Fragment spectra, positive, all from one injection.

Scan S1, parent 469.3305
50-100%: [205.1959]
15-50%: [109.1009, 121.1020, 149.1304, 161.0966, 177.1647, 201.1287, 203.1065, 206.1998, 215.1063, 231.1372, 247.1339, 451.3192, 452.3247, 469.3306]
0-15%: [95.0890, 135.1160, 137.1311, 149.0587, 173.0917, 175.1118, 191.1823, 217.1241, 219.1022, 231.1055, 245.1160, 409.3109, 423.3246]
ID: The ion is C30H45O4+. Retention time: 7.0 min.
Peaks:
  109.1009 = C8H13+
  121.1020 = C9H13+
  135.1160 = C10H15+
  149.0587 = C9H9O2+
  161.0966 = C11H13O+
  175.1118 = C12H15O+
  203.1065 = C13H15O2+
  205.1959 = C15H25+
  215.1063 = C14H15O2+
  219.1022 = C13H15O3+
  231.1372 = C15H19O2+
  245.1160 = C15H17O3+
  247.1339 = C15H19O3+
  409.3109 = C28H41O2+
  423.3246 = C29H43O2+
  451.3192 = C30H43O3+
  469.3306 = C30H45O4+ precursor

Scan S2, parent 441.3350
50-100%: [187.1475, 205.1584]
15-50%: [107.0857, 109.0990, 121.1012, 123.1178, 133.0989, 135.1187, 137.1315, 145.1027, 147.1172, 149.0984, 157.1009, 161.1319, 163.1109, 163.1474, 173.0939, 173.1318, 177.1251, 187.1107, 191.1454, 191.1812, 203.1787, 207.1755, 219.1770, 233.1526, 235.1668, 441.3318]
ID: The ion is C29H45O3+. Retention time: 7.1 min.
Peaks:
  107.0857 = C8H11+
  121.1012 = C9H13+
  137.1315 = C10H17+
  147.1172 = C11H15+
  157.1009 = C12H13+
  161.1319 = C12H17+
  163.1109 = C11H15O+
  163.1474 = C12H19+
  173.1318 = C13H17+
  187.1107 = C13H15O+
  187.1475 = C14H19+
  203.1787 = C15H23+
  205.1584 = C14H21O+
  233.1526 = C15H21O2+
  441.3318 = C29H45O3+ precursor

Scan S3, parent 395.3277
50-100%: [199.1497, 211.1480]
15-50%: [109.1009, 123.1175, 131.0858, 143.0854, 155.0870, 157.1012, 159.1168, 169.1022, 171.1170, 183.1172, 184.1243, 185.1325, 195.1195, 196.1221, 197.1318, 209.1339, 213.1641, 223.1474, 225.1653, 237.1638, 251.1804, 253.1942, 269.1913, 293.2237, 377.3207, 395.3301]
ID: The ion is C28H43O+. Likely class: Steroids and steroid derivatives. Retention time: 7.2 min.
Peaks:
  109.1009 = C8H13+
  123.1175 = C9H15+
  131.0858 = C10H11+
  143.0854 = C11H11+
  157.1012 = C12H13+
  159.1168 = C12H15+
  171.1170 = C13H15+
  183.1172 = C14H15+
  184.1243 = C14H16+•
  185.1325 = C14H17+
  197.1318 = C15H17+
  211.1480 = C16H19+
  213.1641 = C16H21+
  223.1474 = C17H19+
  237.1638 = C18H21+
  251.1804 = C19H23+
  253.1942 = C19H25+
  377.3207 = C28H41+
  395.3301 = C28H43O+ precursor
Candidates, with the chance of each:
  0.16 Cerevisterol, CC(C)C(C)C=CC(C)C1CCC2C3=CC(O)C4(O)CC(O)CCC4(C)C3CCC21C as [M+H-2H2O]+
  0.14 ergosta-5,7,22,24(28)-tetraen-3beta-ol, C=C(C=CC(C)C1CCC2C3=CC=C4CC(O)CCC4(C)C3CCC21C)C(C)C as [M+H]+
  0.06 2beta,3beta,12alpha-trihydroxyergosta-7,22-diene, CC(C)C(C)C=CC(C)C1CCC2C3=CCC4CC(O)C(O)CC4(C)C3CC(O)C21C as [M+H-2H2O]+
  0.64 not listed

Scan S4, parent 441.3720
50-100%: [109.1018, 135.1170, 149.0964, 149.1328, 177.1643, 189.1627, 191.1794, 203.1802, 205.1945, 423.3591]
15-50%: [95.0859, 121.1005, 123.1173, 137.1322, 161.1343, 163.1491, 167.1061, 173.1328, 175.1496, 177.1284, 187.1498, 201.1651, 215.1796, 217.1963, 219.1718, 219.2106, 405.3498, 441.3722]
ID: The ion is C30H49O2+. Likely class: Prenol lipids. Retention time: 7.2 min.
Peaks:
  95.0859 = C7H11+
  109.1018 = C8H13+
  121.1005 = C9H13+
  123.1173 = C9H15+
  135.1170 = C10H15+
  137.1322 = C10H17+
  149.0964 = C10H13O+
  149.1328 = C11H17+
  167.1061 = C10H15O2+
  173.1328 = C13H17+
  177.1643 = C13H21+
  189.1627 = C14H21+
  191.1794 = C14H23+
  203.1802 = C15H23+
  205.1945 = C15H25+
  215.1796 = C16H23+
  219.2106 = C16H27+
  405.3498 = C30H45+

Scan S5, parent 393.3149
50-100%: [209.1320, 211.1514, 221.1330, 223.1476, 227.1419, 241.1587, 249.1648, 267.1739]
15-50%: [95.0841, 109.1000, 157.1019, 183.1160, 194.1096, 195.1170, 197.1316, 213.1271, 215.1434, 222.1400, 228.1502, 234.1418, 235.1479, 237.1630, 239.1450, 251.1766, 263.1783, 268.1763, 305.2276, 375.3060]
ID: Tentative composition C28H41O+. Retention time: 7.6 min.
Peaks:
  157.1019 = C12H13+
  183.1160 = C14H15+
  194.1096 = C15H14+•
  195.1170 = C15H15+
  197.1316 = C15H17+
  209.1320 = C16H17+
  213.1271 = C15H17O+
  215.1434 = C15H19O+
  221.1330 = C17H17+
  222.1400 = C17H18+•
  223.1476 = C17H19+
  227.1419 = C16H19O+
  228.1502 = C16H20O+•
  235.1479 = C18H19+
  237.1630 = C18H21+
  241.1587 = C17H21O+
  249.1648 = C19H21+
  263.1783 = C20H23+
  267.1739 = C19H23O+
  305.2276 = C23H29+
  375.3060 = C28H39+

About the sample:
Source: Atta texana
Mass spectrometer: maXis
Extract: dichloromethane-methanol (2:1)
Material: ant trash material
Setting: trash location TB
Method: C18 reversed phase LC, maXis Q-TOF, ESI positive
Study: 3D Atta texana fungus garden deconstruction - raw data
